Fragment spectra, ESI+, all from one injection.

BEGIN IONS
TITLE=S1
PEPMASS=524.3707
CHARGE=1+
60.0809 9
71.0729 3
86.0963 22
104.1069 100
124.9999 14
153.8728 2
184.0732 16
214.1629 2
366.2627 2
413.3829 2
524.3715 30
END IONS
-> C26H54NO7P, [M+H]+: LPC 18:0 or an isomer (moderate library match). The spectrum gives chain length, not branching or attachment site. Retention time: 7.4 min.
Peaks: 86.0963 = C5H12N+; 104.1069 = C5H14NO+; 124.9999 = C2H6O4P+; 184.0732 = C5H15NO4P+; 524.3715 = C26H55NO7P+ precursor

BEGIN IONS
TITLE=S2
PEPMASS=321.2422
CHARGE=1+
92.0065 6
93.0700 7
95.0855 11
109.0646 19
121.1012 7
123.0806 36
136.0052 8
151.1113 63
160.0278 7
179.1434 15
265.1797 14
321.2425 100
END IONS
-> Composition C20H33O3+; not identified further. (p = 1.00). Retention time: 7.4 min.
Peaks: 93.0700 = C7H9+; 95.0855 = C7H11+; 109.0646 = C7H9O+; 121.1012 = C9H13+; 123.0806 = C8H11O+; 151.1113 = C10H15O+; 179.1434 = C12H19O+; 265.1797 = C16H25O3+ (C4H8 lost); 321.2425 = C20H33O3+ precursor

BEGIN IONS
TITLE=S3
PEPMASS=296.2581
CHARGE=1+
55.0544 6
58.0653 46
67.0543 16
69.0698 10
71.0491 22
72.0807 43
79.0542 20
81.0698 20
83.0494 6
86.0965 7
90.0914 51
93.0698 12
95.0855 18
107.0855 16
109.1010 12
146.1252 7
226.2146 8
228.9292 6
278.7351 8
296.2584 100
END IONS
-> Composition C18H34NO2+; not identified further. (p = 0.99). Retention time: 7.4 min.
Peaks: 55.0544 = C4H7+; 58.0653 = C3H8N+; 67.0543 = C5H7+; 69.0698 = C5H9+; 71.0491 = C4H7O+; 72.0807 = C4H10N+; 79.0542 = C6H7+; 81.0698 = C6H9+; 83.0494 = C5H7O+; 86.0965 = C5H12N+; 90.0914 = C4H12NO+; 93.0698 = C7H9+; 95.0855 = C7H11+; 107.0855 = C8H11+; 109.1010 = C8H13+; 296.2584 = C18H34NO2+ precursor

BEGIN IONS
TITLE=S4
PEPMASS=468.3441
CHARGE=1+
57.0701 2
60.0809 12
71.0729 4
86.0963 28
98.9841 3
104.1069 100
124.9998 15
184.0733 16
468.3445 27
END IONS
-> Composition C23H51NO6P+; not identified further. Class: Glycerophospholipids. May be an in-source fragment. (p = 1.00). Retention time: 7.5 min.
Peaks: 60.0809 = C3H10N+; 86.0963 = C5H12N+; 104.1069 = C5H14NO+; 124.9998 = C2H6O4P+; 184.0733 = C5H15NO4P+; 468.3445 = C23H51NO6P+ precursor

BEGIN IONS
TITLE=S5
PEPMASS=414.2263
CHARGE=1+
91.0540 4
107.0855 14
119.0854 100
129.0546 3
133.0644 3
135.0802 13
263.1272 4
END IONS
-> C24H32NO5+; most likely C24H28O5 as [M+NH4]+. No structure assigned. (p = 0.94). Retention time: 7.5 min.
Peaks: 91.0540 = C7H7+; 107.0855 = C8H11+; 119.0854 = C9H11+; 135.0802 = C9H11O+; 263.1272 = C15H19O4+

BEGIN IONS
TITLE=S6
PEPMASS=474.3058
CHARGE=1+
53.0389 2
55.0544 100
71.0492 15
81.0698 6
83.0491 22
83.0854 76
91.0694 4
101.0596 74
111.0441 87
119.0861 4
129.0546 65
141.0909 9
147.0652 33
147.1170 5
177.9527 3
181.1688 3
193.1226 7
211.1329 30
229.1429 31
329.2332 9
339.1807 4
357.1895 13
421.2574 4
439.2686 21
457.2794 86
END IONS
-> C24H44NO8+; most likely C24H40O8 as [M+NH4]+. No structure assigned. (p = 0.98). Retention time: 7.5 min.
Peaks: 55.0544 = C4H7+; 71.0492 = C4H7O+; 81.0698 = C6H9+; 83.0491 = C5H7O+; 83.0854 = C6H11+; 101.0596 = C5H9O2+; 111.0441 = C6H7O2+; 119.0861 = C9H11+; 129.0546 = C6H9O3+; 141.0909 = C8H13O2+; 147.0652 = C6H11O4+; 147.1170 = C11H15+; 193.1226 = C12H17O2+; 211.1329 = C12H19O3+; 229.1429 = C12H21O4+; 329.2332 = C18H33O5+; 357.1895 = C18H29O7+; 421.2574 = C24H37O6+ (2 H2O + NH3 lost); 439.2686 = C24H39O7+ (H2O + NH3 lost); 457.2794 = C24H41O8+ (NH3 lost)
Chance of each structure for C24H40O8 [M+NH4]+: 20% O=C1CCCCC(=O)OCCCCCCOC(=O)CCCCC(=O)OCCCCCCO1 (in silico); 80% none of these

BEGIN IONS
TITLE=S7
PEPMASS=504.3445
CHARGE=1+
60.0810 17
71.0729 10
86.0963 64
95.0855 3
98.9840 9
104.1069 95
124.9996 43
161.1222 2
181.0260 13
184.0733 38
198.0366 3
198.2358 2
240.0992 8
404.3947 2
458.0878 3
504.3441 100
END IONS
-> C26H51NO6P+; most likely C26H50NO6P as [M+H]+. No structure assigned. (p = 0.93). Retention time: 7.5 min.
Peaks: 60.0810 = C3H10N+; 86.0963 = C5H12N+; 98.9840 = H4O4P+; 104.1069 = C5H14NO+; 124.9996 = C2H6O4P+; 181.0260 = C5H10O5P+; 184.0733 = C5H15NO4P+; 240.0992 = C8H19NO5P+; 504.3441 = C26H51NO6P+ precursor

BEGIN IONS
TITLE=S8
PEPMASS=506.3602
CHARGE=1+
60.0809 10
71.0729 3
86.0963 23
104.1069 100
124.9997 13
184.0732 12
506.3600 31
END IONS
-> C26H53NO6P+; most likely C26H52NO6P as [M+H]+. No structure assigned. (p = 0.93). Retention time: 7.5 min.
Peaks: 60.0809 = C3H10N+; 86.0963 = C5H12N+; 104.1069 = C5H14NO+; 124.9997 = C2H6O4P+; 184.0732 = C5H15NO4P+; 506.3600 = C26H53NO6P+ precursor

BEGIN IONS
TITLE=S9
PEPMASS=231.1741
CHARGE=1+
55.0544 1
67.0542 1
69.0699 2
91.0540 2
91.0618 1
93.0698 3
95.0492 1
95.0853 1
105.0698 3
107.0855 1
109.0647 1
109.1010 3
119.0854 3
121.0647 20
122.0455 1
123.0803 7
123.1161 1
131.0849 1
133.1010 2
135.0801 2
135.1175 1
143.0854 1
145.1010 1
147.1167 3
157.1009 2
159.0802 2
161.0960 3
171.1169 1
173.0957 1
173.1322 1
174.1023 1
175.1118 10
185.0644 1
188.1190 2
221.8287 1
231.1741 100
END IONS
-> Composition C16H23O+; not identified further. (p = 1.00). Retention time: 7.5 min.
Peaks: 55.0544 = C4H7+; 67.0542 = C5H7+; 69.0699 = C5H9+; 91.0540 = C7H7+; 93.0698 = C7H9+; 95.0492 = C6H7O+; 95.0853 = C7H11+; 105.0698 = C8H9+; 107.0855 = C8H11+; 109.0647 = C7H9O+; 109.1010 = C8H13+; 119.0854 = C9H11+; 121.0647 = C8H9O+; 123.0803 = C8H11O+; 123.1161 = C9H15+; 131.0849 = C10H11+; 133.1010 = C10H13+ (C6H10O lost); 135.0801 = C9H11O+ (C7H12 lost); 135.1175 = C10H15+ (C6H8O lost); 143.0854 = C11H11+ (C5H12O lost); 145.1010 = C11H13+ (C5H10O lost); 147.1167 = C11H15+ (C5H8O lost); 157.1009 = C12H13+ (C4H10O lost); 159.0802 = C11H11O+ (C5H12 lost); 161.0960 = C11H13O+ (C5H10 lost); 171.1169 = C13H15+ (C3H8O lost); 173.0957 = C12H13O+ (C4H10 lost); 173.1322 = C13H17+ (C3H6O lost); 175.1118 = C12H15O+ (C4H8 lost); 188.1190 = C13H16O+•; 231.1741 = C16H23O+ precursor

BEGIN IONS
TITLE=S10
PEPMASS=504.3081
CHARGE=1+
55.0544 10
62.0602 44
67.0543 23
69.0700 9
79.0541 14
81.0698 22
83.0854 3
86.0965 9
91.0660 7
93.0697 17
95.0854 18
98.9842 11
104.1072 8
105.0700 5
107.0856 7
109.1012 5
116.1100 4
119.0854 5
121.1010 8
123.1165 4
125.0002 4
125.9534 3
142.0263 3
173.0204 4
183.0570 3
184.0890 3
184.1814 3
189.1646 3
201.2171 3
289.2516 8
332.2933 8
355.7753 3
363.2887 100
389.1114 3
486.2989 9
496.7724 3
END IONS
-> lysophosphatidylethanolamine; LPE 20:3; C25H46NO7P; [M+H]+. Retention time: 7.5 min.
Peaks: 55.0544 = C4H7+; 62.0602 = C2H8NO+; 67.0543 = C5H7+; 69.0700 = C5H9+; 79.0541 = C6H7+; 81.0698 = C6H9+; 93.0697 = C7H9+; 95.0854 = C7H11+; 98.9842 = H4O4P+; 105.0700 = C8H9+; 107.0856 = C8H11+; 109.1012 = C8H13+; 119.0854 = C9H11+; 121.1010 = C9H13+; 289.2516 = C20H33O+; 332.2933 = C22H38NO+; 363.2887 = C23H39O3+; 486.2989 = C25H45NO6P+ (H2O lost)

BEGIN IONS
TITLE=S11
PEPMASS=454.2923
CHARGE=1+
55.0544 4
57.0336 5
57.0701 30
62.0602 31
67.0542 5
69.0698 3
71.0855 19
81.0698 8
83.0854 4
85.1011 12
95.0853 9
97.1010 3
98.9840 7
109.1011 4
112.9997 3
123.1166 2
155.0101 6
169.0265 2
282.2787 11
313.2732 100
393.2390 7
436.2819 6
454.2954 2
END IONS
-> lysophosphatidylethanolamine; LPE 16:0; C21H44NO7P; [M+H]+. Retention time: 7.6 min.
Peaks: 55.0544 = C4H7+; 57.0336 = C3H5O+; 57.0701 = C4H9+; 62.0602 = C2H8NO+; 67.0542 = C5H7+; 71.0855 = C5H11+; 81.0698 = C6H9+; 83.0854 = C6H11+; 85.1011 = C6H13+; 95.0853 = C7H11+; 98.9840 = H4O4P+; 155.0101 = C3H8O5P+; 282.2787 = C18H36NO+; 313.2732 = C19H37O3+; 393.2390 = C19H38O6P+ (C2H7NO lost); 436.2819 = C21H43NO6P+ (H2O lost); 454.2954 = C21H45NO7P+ precursor

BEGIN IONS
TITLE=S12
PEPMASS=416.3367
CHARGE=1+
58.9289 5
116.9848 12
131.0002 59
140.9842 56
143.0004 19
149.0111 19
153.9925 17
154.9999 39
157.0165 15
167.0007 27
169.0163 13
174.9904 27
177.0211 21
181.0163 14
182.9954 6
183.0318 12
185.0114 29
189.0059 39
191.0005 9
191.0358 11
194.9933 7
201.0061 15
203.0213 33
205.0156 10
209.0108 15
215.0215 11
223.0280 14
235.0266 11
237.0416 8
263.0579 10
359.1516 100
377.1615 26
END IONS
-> No confident match or formula. Retention time: 7.6 min.

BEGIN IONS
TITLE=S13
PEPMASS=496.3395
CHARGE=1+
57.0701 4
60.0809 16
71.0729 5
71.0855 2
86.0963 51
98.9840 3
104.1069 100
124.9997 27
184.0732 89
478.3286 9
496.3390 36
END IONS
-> Lipid: LPC 16:0 (C24H50NO7P, [M+H]+). Retention time: 7.6 min.
Peaks: 60.0809 = C3H10N+; 86.0963 = C5H12N+; 104.1069 = C5H14NO+; 124.9997 = C2H6O4P+; 184.0732 = C5H15NO4P+; 478.3286 = C24H49NO6P+ (H2O lost); 496.3390 = C24H51NO7P+ precursor

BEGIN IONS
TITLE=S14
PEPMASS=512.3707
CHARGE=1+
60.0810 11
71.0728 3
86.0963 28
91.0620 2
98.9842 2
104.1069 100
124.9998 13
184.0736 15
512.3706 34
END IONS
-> Composition C25H55NO7P+; not identified further. Class: Glycerophospholipids. (p = 0.94). Retention time: 7.6 min.
Peaks: 60.0810 = C3H10N+; 86.0963 = C5H12N+; 104.1069 = C5H14NO+; 124.9998 = C2H6O4P+; 184.0736 = C5H15NO4P+; 512.3706 = C25H55NO7P+ precursor

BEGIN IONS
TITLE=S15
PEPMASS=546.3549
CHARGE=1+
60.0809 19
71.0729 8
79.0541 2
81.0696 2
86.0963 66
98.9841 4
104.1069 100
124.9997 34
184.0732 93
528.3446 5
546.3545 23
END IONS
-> lysophosphatidylcholine; LPC 20:3; C28H52NO7P; [M+H]+. Retention time: 7.6 min.
Peaks: 60.0809 = C3H10N+; 86.0963 = C5H12N+; 98.9841 = H4O4P+; 104.1069 = C5H14NO+; 124.9997 = C2H6O4P+; 184.0732 = C5H15NO4P+; 528.3446 = C28H51NO6P+ (H2O lost); 546.3545 = C28H53NO7P+ precursor

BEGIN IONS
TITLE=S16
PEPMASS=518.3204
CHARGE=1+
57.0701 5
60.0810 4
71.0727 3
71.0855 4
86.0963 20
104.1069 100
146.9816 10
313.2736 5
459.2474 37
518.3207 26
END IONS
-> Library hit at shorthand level: LPC 16:0 | C24H50NO7P | [M+Na]+. The spectrum gives chain length, not branching or attachment site. Retention time: 7.6 min.
Peaks: 57.0701 = C4H9+; 60.0810 = C3H10N+; 71.0855 = C5H11+; 86.0963 = C5H12N+; 104.1069 = C5H14NO+; 146.9816 = C2H5NaO4P+; 313.2736 = C19H37O3+; 459.2474 = C21H41NaO7P+ (C3H9N lost); 518.3207 = C24H50NNaO7P+ precursor

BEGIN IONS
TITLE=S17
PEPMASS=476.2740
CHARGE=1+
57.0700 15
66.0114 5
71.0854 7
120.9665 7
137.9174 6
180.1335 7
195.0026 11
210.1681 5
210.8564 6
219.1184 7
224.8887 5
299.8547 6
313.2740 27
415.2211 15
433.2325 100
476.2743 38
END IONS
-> Tentative: LPE 16:0 (C21H44NO7P, [M+Na]+). Retention time: 7.6 min.
Peaks: 57.0700 = C4H9+; 71.0854 = C5H11+; 195.0026 = C3H9NaO6P+; 313.2740 = C19H37O3+; 415.2211 = C19H37NaO6P+ (C2H7NO lost); 433.2325 = C19H39NaO7P+ (C2H5N lost); 476.2743 = C21H44NNaO7P+ precursor

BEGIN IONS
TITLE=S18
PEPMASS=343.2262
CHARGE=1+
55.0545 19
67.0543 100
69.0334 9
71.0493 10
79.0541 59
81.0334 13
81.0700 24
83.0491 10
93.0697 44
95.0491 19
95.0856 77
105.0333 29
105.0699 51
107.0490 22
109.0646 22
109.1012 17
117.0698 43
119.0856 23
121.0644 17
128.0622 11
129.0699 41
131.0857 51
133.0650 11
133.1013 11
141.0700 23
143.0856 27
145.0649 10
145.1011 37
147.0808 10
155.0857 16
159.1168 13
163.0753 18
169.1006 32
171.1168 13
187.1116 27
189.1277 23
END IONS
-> Composition C22H31O3+; not identified further. (p = 1.00). Retention time: 7.6 min.
Peaks: 55.0545 = C4H7+; 67.0543 = C5H7+; 69.0334 = C4H5O+; 71.0493 = C4H7O+; 79.0541 = C6H7+; 81.0334 = C5H5O+; 81.0700 = C6H9+; 83.0491 = C5H7O+; 93.0697 = C7H9+; 95.0491 = C6H7O+; 95.0856 = C7H11+; 105.0333 = C7H5O+; 105.0699 = C8H9+; 107.0490 = C7H7O+; 109.0646 = C7H9O+; 109.1012 = C8H13+; 117.0698 = C9H9+; 119.0856 = C9H11+; 121.0644 = C8H9O+; 128.0622 = C10H8+•; 129.0699 = C10H9+; 131.0857 = C10H11+; 133.0650 = C9H9O+; 133.1013 = C10H13+; 141.0700 = C11H9+; 143.0856 = C11H11+; 145.0649 = C10H9O+; 145.1011 = C11H13+; 147.0808 = C10H11O+; 155.0857 = C12H11+; 159.1168 = C12H15+; 163.0753 = C10H11O2+; 169.1006 = C13H13+; 171.1168 = C13H15+; 187.1116 = C13H15O+; 189.1277 = C13H17O+

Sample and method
Sample origin: Mus musculus
Mass spectrometer: Q Exactive
Extract: 70% methanol
Material: jejunum
Genotype: wild type
Title: BAAT knockout mouse metabolome
